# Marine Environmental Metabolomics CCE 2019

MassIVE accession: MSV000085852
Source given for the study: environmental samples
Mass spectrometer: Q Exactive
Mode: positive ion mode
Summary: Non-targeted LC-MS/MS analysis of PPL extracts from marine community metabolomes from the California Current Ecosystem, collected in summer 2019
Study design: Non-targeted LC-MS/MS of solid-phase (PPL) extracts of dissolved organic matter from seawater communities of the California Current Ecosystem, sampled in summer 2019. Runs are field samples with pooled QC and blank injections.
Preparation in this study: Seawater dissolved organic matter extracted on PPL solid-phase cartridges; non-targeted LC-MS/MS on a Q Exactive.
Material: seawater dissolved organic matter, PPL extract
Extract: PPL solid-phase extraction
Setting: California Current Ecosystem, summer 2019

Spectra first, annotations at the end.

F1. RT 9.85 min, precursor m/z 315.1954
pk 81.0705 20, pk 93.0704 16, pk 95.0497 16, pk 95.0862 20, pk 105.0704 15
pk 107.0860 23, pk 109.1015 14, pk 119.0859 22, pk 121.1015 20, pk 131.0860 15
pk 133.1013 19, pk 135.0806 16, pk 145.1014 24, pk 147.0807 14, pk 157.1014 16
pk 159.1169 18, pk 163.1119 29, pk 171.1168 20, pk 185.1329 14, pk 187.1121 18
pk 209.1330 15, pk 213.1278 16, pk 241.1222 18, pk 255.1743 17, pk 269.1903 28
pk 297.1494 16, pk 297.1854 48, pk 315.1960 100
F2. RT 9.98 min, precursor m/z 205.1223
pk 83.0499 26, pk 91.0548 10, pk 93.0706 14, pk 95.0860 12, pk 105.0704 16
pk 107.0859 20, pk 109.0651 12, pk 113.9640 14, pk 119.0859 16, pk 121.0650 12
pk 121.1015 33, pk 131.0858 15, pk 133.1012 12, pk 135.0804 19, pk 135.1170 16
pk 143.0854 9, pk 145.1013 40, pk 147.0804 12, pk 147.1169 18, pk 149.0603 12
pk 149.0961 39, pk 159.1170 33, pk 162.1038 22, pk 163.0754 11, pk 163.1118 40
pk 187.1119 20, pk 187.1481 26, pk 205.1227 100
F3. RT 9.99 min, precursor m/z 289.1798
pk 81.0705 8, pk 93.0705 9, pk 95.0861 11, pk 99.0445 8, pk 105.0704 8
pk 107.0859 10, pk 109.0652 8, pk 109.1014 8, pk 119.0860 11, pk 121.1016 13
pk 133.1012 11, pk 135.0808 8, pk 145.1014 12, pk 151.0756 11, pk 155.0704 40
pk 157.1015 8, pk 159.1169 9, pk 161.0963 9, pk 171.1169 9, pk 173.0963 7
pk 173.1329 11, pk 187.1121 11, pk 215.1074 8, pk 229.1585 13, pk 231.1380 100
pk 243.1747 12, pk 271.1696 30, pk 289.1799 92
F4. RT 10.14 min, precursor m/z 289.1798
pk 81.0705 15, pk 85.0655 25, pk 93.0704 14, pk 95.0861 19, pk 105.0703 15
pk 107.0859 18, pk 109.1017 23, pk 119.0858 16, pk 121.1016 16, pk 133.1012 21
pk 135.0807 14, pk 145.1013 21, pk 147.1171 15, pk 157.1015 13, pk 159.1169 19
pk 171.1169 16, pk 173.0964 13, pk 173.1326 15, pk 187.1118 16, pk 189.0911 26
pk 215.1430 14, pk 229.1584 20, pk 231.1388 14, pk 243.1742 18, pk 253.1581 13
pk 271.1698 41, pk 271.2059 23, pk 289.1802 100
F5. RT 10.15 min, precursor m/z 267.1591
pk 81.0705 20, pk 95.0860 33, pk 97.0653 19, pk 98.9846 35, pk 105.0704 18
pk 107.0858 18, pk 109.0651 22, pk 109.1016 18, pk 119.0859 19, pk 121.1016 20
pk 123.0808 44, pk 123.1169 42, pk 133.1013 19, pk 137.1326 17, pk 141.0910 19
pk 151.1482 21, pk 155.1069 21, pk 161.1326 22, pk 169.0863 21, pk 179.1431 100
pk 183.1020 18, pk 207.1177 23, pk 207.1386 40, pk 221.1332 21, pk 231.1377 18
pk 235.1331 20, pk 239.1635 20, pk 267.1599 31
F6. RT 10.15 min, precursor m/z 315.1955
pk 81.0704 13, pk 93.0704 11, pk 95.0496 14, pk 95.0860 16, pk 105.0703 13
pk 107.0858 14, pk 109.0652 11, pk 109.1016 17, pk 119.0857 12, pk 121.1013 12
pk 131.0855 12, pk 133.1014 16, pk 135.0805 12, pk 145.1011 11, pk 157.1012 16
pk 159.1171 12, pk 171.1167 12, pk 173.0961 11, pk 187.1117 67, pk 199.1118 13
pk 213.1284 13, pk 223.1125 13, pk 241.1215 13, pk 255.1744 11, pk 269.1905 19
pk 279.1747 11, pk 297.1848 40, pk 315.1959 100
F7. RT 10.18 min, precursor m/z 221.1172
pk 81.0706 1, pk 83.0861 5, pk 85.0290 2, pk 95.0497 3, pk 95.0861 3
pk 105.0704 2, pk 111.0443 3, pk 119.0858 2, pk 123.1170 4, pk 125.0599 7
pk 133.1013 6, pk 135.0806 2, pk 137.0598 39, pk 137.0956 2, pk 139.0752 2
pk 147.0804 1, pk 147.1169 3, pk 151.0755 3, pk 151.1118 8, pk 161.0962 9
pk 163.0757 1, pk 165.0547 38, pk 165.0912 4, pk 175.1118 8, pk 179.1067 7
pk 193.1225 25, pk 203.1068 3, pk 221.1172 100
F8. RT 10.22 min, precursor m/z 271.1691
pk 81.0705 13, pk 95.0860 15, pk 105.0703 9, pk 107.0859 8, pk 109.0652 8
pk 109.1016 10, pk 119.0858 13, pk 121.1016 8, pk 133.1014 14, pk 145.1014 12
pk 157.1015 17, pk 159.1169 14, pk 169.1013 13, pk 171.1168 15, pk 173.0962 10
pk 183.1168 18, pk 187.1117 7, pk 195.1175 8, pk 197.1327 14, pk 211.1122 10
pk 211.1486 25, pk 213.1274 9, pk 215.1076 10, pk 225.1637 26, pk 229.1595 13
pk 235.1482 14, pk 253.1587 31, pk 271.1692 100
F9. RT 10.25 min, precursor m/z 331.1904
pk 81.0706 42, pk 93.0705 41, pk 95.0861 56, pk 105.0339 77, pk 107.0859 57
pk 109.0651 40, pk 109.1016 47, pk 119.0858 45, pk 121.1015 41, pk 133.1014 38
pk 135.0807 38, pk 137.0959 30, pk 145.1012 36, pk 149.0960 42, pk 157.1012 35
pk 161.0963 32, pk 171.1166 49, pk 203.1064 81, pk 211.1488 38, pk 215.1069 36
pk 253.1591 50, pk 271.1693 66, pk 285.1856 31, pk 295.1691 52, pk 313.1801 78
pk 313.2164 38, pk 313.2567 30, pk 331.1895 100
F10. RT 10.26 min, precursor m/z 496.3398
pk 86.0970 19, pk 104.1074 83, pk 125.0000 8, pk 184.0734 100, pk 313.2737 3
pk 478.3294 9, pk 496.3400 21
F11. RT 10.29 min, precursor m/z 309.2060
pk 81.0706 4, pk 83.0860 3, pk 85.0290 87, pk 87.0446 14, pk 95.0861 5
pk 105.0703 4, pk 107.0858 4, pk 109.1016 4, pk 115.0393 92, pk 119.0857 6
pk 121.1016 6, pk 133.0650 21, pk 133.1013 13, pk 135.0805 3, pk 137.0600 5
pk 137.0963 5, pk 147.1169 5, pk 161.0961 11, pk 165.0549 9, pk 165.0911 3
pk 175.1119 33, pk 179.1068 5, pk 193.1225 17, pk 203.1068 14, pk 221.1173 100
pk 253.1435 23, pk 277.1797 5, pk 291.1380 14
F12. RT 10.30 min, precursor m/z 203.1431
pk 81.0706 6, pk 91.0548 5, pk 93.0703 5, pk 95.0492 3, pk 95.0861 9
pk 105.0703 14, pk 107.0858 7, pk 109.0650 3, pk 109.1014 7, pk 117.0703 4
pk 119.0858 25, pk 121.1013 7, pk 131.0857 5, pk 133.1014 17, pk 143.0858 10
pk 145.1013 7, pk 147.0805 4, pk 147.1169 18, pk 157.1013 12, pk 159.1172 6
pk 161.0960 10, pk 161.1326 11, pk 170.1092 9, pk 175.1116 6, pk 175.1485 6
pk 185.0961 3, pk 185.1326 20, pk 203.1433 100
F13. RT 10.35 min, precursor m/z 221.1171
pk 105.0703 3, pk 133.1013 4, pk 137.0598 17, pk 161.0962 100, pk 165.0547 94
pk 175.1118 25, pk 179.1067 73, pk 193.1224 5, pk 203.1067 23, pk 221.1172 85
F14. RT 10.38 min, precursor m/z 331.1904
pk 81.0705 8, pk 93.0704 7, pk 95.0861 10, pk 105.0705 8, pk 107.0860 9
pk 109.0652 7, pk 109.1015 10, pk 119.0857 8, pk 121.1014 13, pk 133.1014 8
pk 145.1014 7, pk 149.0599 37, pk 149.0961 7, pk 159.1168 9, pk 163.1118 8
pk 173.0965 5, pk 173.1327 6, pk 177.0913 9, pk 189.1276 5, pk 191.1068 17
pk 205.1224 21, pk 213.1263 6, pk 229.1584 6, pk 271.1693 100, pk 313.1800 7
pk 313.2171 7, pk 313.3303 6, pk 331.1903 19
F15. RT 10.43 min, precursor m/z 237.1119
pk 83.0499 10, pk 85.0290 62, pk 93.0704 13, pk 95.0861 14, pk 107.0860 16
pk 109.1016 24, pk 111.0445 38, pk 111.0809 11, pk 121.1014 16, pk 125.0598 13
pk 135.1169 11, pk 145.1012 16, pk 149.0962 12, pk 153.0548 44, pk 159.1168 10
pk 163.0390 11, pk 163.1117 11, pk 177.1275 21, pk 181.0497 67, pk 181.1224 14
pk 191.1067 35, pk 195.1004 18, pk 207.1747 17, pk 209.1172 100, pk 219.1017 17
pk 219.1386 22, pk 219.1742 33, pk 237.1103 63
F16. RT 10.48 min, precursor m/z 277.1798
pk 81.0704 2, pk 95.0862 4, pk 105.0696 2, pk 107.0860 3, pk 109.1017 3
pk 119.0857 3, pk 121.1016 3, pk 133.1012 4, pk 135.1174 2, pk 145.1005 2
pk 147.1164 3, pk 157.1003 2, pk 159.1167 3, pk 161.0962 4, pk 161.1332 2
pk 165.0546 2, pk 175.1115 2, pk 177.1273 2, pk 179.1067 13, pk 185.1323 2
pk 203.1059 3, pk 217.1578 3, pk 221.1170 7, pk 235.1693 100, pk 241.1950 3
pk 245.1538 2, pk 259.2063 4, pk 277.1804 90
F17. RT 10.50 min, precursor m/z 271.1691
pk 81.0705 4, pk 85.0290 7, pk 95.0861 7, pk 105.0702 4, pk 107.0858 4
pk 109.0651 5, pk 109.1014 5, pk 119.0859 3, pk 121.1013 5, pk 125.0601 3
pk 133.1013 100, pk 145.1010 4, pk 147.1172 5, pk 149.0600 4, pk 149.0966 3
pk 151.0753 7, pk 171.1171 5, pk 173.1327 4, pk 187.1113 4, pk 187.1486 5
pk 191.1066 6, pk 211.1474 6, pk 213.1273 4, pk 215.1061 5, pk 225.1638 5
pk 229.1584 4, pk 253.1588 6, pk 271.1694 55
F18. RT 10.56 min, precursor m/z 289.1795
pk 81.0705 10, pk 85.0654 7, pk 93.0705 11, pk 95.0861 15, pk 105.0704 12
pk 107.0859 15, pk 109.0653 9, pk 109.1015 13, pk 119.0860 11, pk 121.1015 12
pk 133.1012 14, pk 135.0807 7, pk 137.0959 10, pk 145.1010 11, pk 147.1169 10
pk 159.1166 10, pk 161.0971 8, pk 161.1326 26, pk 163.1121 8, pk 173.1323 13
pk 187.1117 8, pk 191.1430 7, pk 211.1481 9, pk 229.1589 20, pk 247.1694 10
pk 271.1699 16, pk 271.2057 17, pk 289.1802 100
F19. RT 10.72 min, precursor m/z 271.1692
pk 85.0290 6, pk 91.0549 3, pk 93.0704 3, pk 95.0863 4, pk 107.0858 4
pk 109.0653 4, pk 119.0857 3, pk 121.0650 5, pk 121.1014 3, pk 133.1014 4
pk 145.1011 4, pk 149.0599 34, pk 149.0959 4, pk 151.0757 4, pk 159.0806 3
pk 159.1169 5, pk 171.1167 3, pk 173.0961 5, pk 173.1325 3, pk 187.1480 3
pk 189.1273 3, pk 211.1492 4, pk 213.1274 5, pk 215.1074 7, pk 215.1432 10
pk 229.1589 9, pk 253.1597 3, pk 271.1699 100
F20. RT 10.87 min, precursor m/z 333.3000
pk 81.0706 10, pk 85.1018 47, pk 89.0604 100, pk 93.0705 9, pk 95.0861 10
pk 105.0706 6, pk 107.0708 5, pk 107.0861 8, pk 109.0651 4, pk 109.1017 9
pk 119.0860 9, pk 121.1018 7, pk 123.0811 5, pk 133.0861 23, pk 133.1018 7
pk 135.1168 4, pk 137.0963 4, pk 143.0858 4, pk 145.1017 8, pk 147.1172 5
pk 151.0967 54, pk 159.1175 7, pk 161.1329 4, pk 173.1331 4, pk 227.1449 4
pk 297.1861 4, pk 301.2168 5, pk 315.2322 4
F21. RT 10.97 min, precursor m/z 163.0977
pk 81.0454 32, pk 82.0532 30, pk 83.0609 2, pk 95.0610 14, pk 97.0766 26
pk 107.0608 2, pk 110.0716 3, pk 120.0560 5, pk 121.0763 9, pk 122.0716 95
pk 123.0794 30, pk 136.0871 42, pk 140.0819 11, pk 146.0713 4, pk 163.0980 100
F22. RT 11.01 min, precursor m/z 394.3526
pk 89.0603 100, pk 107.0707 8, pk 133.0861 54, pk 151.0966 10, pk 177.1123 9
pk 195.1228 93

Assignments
F1 (315.1954): The ion is C20H27O3+.
Peak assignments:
  81.0705 C6H9+
  93.0704 C7H9+
  95.0497 C6H7O+
  95.0862 C7H11+
  105.0704 C8H9+
  107.0860 C8H11+
  109.1015 C8H13+
  119.0859 C9H11+
  121.1015 C9H13+
  131.0860 C10H11+
  135.0806 C9H11O+
  147.0807 C10H11O+
  159.1169 C12H15+
  163.1119 C11H15O+
  171.1168 C13H15+
  185.1329 C14H17+
  187.1121 C13H15O+
  209.1330 C16H17+
  213.1278 C15H17O+
  241.1222 C16H17O2+
  255.1743 C18H23O+
  269.1903 C19H25O+
  297.1854 C20H25O2+
  315.1960 precursor
F2 (205.1223): The ion is C13H17O2+.
Peak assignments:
  83.0499 C5H7O+
  91.0548 C7H7+
  93.0706 C7H9+
  95.0860 C7H11+
  105.0704 C8H9+
  107.0859 C8H11+
  109.0651 C7H9O+
  119.0859 C9H11+
  121.0650 C8H9O+
  121.1015 C9H13+
  131.0858 C10H11+
  135.0804 C9H11O+
  135.1170 C10H15+
  143.0854 C11H11+
  147.0804 C10H11O+
  147.1169 C11H15+
  149.0603 C9H9O2+
  149.0961 C10H13O+
  159.1170 C12H15+
  162.1038 C11H14O+•
  163.0754 C10H11O2+
  163.1118 C11H15O+
  187.1119 C13H15O+
  205.1227 precursor
F3 (289.1798): The ion is C18H25O3+. (p = 1.00).
Peak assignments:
  81.0705 C6H9+
  93.0705 C7H9+
  95.0861 C7H11+
  99.0445 C5H7O2+
  105.0704 C8H9+
  107.0859 C8H11+
  109.0652 C7H9O+
  109.1014 C8H13+
  119.0860 C9H11+
  121.1016 C9H13+
  135.0808 C9H11O+
  151.0756 C9H11O2+
  155.0704 C8H11O3+
  159.1169 C12H15+
  161.0963 C11H13O+
  171.1169 C13H15+
  173.0963 C12H13O+
  173.1329 C13H17+
  187.1121 C13H15O+
  215.1074 C14H15O2+
  229.1585 C16H21O+
  231.1380 C15H19O2+
  243.1747 C17H23O+
  271.1696 C18H23O2+
  289.1799 precursor
F4 (289.1798): The ion is C18H25O3+. (p = 1.00).
Peak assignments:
  81.0705 C6H9+
  85.0655 C5H9O+
  93.0704 C7H9+
  95.0861 C7H11+
  105.0703 C8H9+
  107.0859 C8H11+
  109.1017 C8H13+
  119.0858 C9H11+
  121.1016 C9H13+
  135.0807 C9H11O+
  147.1171 C11H15+
  159.1169 C12H15+
  171.1169 C13H15+
  173.0964 C12H13O+
  173.1326 C13H17+
  187.1118 C13H15O+
  189.0911 C12H13O2+
  215.1430 C15H19O+
  229.1584 C16H21O+
  231.1388 C15H19O2+
  243.1742 C17H23O+
  271.1698 C18H23O2+
  289.1802 precursor
F5 (267.1591): The ion is C15H23O4+.
Peak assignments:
  81.0705 C6H9+
  95.0860 C7H11+
  97.0653 C6H9O+
  105.0704 C8H9+
  107.0858 C8H11+
  109.0651 C7H9O+
  109.1016 C8H13+
  119.0859 C9H11+
  121.1016 C9H13+
  123.0808 C8H11O+
  123.1169 C9H15+
  137.1326 C10H17+
  141.0910 C8H13O2+
  151.1482 C11H19+
  155.1069 C9H15O2+
  161.1326 C12H17+
  169.0863 C9H13O3+
  179.1431 C12H19O+
  183.1020 C10H15O3+
  207.1386 C13H19O2+
  231.1377 C15H19O2+
  235.1331 C14H19O3+
  267.1599 precursor
F6 (315.1955): The ion is C20H27O3+. (p = 1.00).
Possible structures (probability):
  4-Oxoretinoic acid, CC(C=CC1=C(C)C(=O)CCC1(C)C)=CC=CC(C)=CC(=O)O as [M+H]+, p=0.16
  Salvipimarone, C=CC1(C)C=C2C(O)CC3C(C)(C)C(=O)CCC3(C)C2(O)C(=O)C1 as [M+H-H2O]+, p=0.04
  other, p=0.80
Peak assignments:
  81.0704 C6H9+
  93.0704 C7H9+
  95.0496 C6H7O+
  95.0860 C7H11+
  105.0703 C8H9+
  107.0858 C8H11+
  109.0652 C7H9O+
  109.1016 C8H13+
  119.0857 C9H11+
  121.1013 C9H13+
  131.0855 C10H11+
  135.0805 C9H11O+
  159.1171 C12H15+
  171.1167 C13H15+
  173.0961 C12H13O+
  187.1117 C13H15O+
  199.1118 C14H15O+
  213.1284 C15H17O+
  255.1744 C18H23O+
  269.1905 C19H25O+
  279.1747 C20H23O+
  297.1848 C20H25O2+
  315.1959 precursor
F7 (221.1172): The ion is C13H17O3+. (p = 1.00).
Peak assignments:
  83.0861 C6H11+
  85.0290 C4H5O2+
  95.0497 C6H7O+
  95.0861 C7H11+
  105.0704 C8H9+
  111.0443 C6H7O2+
  119.0858 C9H11+
  123.1170 C9H15+
  125.0599 C7H9O2+
  137.0598 C8H9O2+
  147.1169 C11H15+
  151.0755 C9H11O2+
  151.1118 C10H15O+
  161.0962 C11H13O+
  165.0547 C9H9O3+
  165.0912 C10H13O2+
  175.1118 C12H15O+
  179.1067 C11H15O2+
  193.1225 C12H17O2+
  203.1068 C13H15O2+
  221.1172 precursor
F8 (271.1691): The ion is C18H23O2+. May be an in-source fragment of F9.
Peak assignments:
  81.0705 C6H9+
  95.0860 C7H11+
  105.0703 C8H9+
  107.0859 C8H11+
  109.0652 C7H9O+
  109.1016 C8H13+
  119.0858 C9H11+
  121.1016 C9H13+
  159.1169 C12H15+
  169.1013 C13H13+
  171.1168 C13H15+
  173.0962 C12H13O+
  183.1168 C14H15+
  187.1117 C13H15O+
  195.1175 C15H15+
  197.1327 C15H17+
  211.1122 C15H15O+
  211.1486 C16H19+
  213.1274 C15H17O+
  215.1076 C14H15O2+
  225.1637 C17H21+
  229.1595 C16H21O+
  235.1482 C18H19+
  253.1587 C18H21O+
  271.1692 precursor
F9 (331.1904): The ion is C20H27O4+.
Peak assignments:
  81.0706 C6H9+
  93.0705 C7H9+
  95.0861 C7H11+
  105.0339 C7H5O+
  107.0859 C8H11+
  109.0651 C7H9O+
  109.1016 C8H13+
  119.0858 C9H11+
  121.1015 C9H13+
  135.0807 C9H11O+
  137.0959 C9H13O+
  149.0960 C10H13O+
  161.0963 C11H13O+
  171.1166 C13H15+
  203.1064 C13H15O2+
  211.1488 C16H19+
  215.1069 C14H15O2+
  253.1591 C18H21O+
  271.1693 C18H23O2+
  285.1856 C19H25O2+
  295.1691 C20H23O2+
  313.1801 C20H25O3+
  331.1895 precursor
F10 (496.3398): lysophosphatidylcholine; LPC 16:0; C24H50NO7P; [M+H]+.
Peak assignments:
  86.0970 C5H12N+
  104.1074 C5H14NO+
  125.0000 C2H6O4P+
  184.0734 C5H15NO4P+
  478.3294 C24H49NO6P+
  496.3400 precursor
F11 (309.2060): The ion is C18H29O4+.
Peak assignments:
  85.0290 C4H5O2+
  87.0446 C4H7O2+
  95.0861 C7H11+
  109.1016 C8H13+
  115.0393 C5H7O3+
  119.0857 C9H11+
  121.1016 C9H13+
  133.0650 C9H9O+
  137.0600 C8H9O2+
  137.0963 C9H13O+
  147.1169 C11H15+
  161.0961 C11H13O+
  165.0549 C9H9O3+
  175.1119 C12H15O+
  179.1068 C11H15O2+
  193.1225 C12H17O2+
  221.1173 C13H17O3+
  253.1435 C14H21O4+
  277.1797 C17H25O3+
F12 (203.1431): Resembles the [M+H-H2O]+ spectrum of 8a-methyl-3,5-dimethylidene-dodecahydronaphtho[2,3-b]furan-2-one (C=C1C(=O)OC2CC3(C)CCCC(=C)C3CC12, m/z 215.1430); the precursor differs by -C. Ion formula C14H19O+. The link is tentative.
Peak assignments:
  81.0706 C6H9+
  91.0548 C7H7+
  93.0703 C7H9+
  95.0861 C7H11+
  105.0703 C8H9+
  107.0858 C8H11+
  109.0650 C7H9O+
  117.0703 C9H9+
  119.0858 C9H11+
  121.1013 C9H13+
  131.0857 C10H11+
  143.0858 C11H11+
  147.0805 C10H11O+
  147.1169 C11H15+
  159.1172 C12H15+
  161.0960 C11H13O+
  161.1326 C12H17+
  170.1092 C13H14+•
  175.1116 C12H15O+
  175.1485 C13H19+
  185.1326 C14H17+
  203.1433 precursor
F13 (221.1171): The ion is C13H17O3+. (p = 1.00).
Peak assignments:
  137.0598 C8H9O2+
  161.0962 C11H13O+
  165.0547 C9H9O3+
  175.1118 C12H15O+
  179.1067 C11H15O2+
  193.1224 C12H17O2+
  203.1067 C13H15O2+
  221.1172 precursor
F14 (331.1904): The ion is C20H27O4+.
Peak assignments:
  81.0705 C6H9+
  93.0704 C7H9+
  95.0861 C7H11+
  105.0705 C8H9+
  107.0860 C8H11+
  109.0652 C7H9O+
  109.1015 C8H13+
  119.0857 C9H11+
  121.1014 C9H13+
  149.0599 C9H9O2+
  149.0961 C10H13O+
  159.1168 C12H15+
  163.1118 C11H15O+
  173.0965 C12H13O+
  173.1327 C13H17+
  177.0913 C11H13O2+
  189.1276 C13H17O+
  191.1068 C12H15O2+
  205.1224 C13H17O2+
  229.1584 C16H21O+
  271.1693 C18H23O2+
  313.1800 C20H25O3+
  331.1903 precursor
F15 (237.1119): Not annotated.
F16 (277.1798): The ion is C17H25O3+.
Peak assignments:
  95.0862 C7H11+
  161.0962 C11H13O+
  179.1067 C11H15O2+
  221.1170 C13H17O3+
  235.1693 C15H23O2+
  277.1804 precursor
F17 (271.1691): The ion is C18H23O2+.
Peak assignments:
  85.0290 C4H5O2+
  95.0861 C7H11+
  109.0651 C7H9O+
  109.1014 C8H13+
  121.1013 C9H13+
  147.1172 C11H15+
  151.0753 C9H11O2+
  171.1171 C13H15+
  187.1486 C14H19+
  191.1066 C12H15O2+
  213.1273 C15H17O+
  215.1061 C14H15O2+
  225.1638 C17H21+
  253.1588 C18H21O+
  271.1694 precursor
F18 (289.1795): The ion is C18H25O3+.
Peak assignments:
  81.0705 C6H9+
  85.0654 C5H9O+
  93.0705 C7H9+
  95.0861 C7H11+
  105.0704 C8H9+
  107.0859 C8H11+
  109.0653 C7H9O+
  109.1015 C8H13+
  119.0860 C9H11+
  121.1015 C9H13+
  135.0807 C9H11O+
  137.0959 C9H13O+
  147.1169 C11H15+
  159.1166 C12H15+
  161.0971 C11H13O+
  161.1326 C12H17+
  163.1121 C11H15O+
  173.1323 C13H17+
  187.1117 C13H15O+
  191.1430 C13H19O+
  211.1481 C16H19+
  229.1589 C16H21O+
  247.1694 C16H23O2+
  271.1699 C18H23O2+
  289.1802 precursor
F19 (271.1692): The ion is C18H23O2+.
Peak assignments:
  85.0290 C4H5O2+
  91.0549 C7H7+
  93.0704 C7H9+
  95.0863 C7H11+
  107.0858 C8H11+
  109.0653 C7H9O+
  119.0857 C9H11+
  121.0650 C8H9O+
  121.1014 C9H13+
  149.0599 C9H9O2+
  149.0959 C10H13O+
  151.0757 C9H11O2+
  159.0806 C11H11O+
  159.1169 C12H15+
  171.1167 C13H15+
  173.0961 C12H13O+
  173.1325 C13H17+
  187.1480 C14H19+
  189.1273 C13H17O+
  211.1492 C16H19+
  213.1274 C15H17O+
  215.1074 C14H15O2+
  215.1432 C15H19O+
  229.1589 C16H21O+
  253.1597 C18H21O+
  271.1699 precursor
F20 (333.3000): Ion C19H41O4+, likely [M+H]+ of C19H40O4; structure open. (p = 0.96).
Possible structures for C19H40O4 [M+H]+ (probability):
  2-[2-(2-tridecoxyethoxy)ethoxy]ethanol, CCCCCCCCCCCCCOCCOCCOCCO, p=0.51
  other, p=0.49
Peak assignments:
  81.0706 C6H9+
  85.1018 C6H13+
  93.0705 C7H9+
  95.0861 C7H11+
  105.0706 C8H9+
  107.0708 C4H11O3+
  107.0861 C8H11+
  109.0651 C7H9O+
  109.1017 C8H13+
  119.0860 C9H11+
  121.1018 C9H13+
  123.0811 C8H11O+
  135.1168 C10H15+
  137.0963 C9H13O+
  147.1172 C11H15+
  151.0967 C6H15O4+
F21 (163.0977): The ion is C8H11N4+.
Peak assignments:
  81.0454 C4H5N2+
  95.0610 C5H7N2+
  97.0766 C5H9N2+
  120.0560 C6H6N3+
  121.0763 C7H9N2+
  122.0716 C6H8N3+
  123.0794 C6H9N3+•
  136.0871 C7H10N3+
  146.0713 C8H8N3+
  163.0980 precursor
F22 (394.3526): Ion C21H48NO5+, likely [M+NH4]+ of C21H44O5; structure open. Class: Organooxygen compounds.
Possible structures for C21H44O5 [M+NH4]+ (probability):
  2-[2-[2-(2-tridecoxyethoxy)ethoxy]ethoxy]ethanol, CCCCCCCCCCCCCOCCOCCOCCOCCO, p=0.13
  2-[2-[2-(2-tridecan-7-yloxyethoxy)ethoxy]ethoxy]ethanol, CCCCCCC(CCCCCC)OCCOCCOCCOCCO, p=0.06
  CCCCCCCCCCCC(C)OCCOCCOCCOCCO (in silico), p=0.04
  other, p=0.77
Peak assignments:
  107.0707 C4H11O3+
  151.0966 C6H15O4+
  195.1228 C8H19O5+
